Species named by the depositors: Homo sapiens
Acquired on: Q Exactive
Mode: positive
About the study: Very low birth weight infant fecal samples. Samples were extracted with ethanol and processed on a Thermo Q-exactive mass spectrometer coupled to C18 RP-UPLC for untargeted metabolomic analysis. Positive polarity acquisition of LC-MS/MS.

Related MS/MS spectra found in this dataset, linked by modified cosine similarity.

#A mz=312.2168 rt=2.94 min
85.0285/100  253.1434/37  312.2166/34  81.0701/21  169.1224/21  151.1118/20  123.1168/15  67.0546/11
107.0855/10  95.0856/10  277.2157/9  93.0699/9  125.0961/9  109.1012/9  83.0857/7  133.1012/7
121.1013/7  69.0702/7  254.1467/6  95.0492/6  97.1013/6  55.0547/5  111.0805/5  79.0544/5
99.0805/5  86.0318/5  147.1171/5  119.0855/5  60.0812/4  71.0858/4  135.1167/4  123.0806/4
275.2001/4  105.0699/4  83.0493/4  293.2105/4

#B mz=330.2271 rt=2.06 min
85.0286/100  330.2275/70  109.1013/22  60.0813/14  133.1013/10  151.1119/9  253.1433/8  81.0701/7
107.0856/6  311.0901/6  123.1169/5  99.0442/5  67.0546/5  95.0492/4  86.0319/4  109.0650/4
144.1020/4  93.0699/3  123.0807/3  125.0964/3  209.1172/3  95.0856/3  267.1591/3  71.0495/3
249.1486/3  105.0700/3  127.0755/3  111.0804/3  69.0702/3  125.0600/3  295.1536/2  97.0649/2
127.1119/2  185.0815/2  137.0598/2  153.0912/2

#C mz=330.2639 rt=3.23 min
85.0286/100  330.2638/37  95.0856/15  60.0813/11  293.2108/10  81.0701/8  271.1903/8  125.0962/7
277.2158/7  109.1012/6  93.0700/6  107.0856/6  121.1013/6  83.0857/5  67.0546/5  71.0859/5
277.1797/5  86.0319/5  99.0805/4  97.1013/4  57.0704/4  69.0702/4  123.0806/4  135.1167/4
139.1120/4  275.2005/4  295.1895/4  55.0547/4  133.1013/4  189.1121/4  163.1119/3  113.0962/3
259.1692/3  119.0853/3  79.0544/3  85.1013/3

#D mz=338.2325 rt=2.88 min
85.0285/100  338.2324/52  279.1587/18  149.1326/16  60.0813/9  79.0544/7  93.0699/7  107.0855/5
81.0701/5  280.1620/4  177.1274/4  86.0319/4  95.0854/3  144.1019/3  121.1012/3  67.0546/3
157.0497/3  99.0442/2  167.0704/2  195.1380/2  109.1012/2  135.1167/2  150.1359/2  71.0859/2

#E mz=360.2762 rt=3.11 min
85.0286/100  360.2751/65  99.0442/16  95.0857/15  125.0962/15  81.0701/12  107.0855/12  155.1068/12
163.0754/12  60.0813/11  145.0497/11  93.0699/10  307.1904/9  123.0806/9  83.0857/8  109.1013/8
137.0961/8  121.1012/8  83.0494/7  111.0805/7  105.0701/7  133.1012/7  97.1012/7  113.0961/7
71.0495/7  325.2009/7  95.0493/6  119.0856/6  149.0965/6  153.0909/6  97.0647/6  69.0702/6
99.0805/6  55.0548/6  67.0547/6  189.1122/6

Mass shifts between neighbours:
C = A +CH6 (18.0471)
E = C +CH2O (30.0122)
D = A +C2H2 (26.0157)
B = A +H2O (18.0103)

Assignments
C: acylcarnitine; CAR 11:0; C18H35NO4; [M+H]+.
A: Lipid: CAR 10:2 (C17H29NO4, [M+H]+).
E: Peaks explained: 125.0962 C8H13O+, 107.0855 C8H11+, 99.0442 C5H7O2+, 95.0857 C7H11+, 85.0286 C4H5O2+, 81.0701 C6H9+. Level 3: CAR 12:0;O | C19H37NO5 | [M+H]+.
D: Fragments are those of a acylcarnitine. Mass fits CAR 12:3, C19H31NO4, as [M+H]+.
B: Fragments are those of a acylcarnitine. Mass fits CAR 10:1;O, C17H31NO5, as [M+H]+.
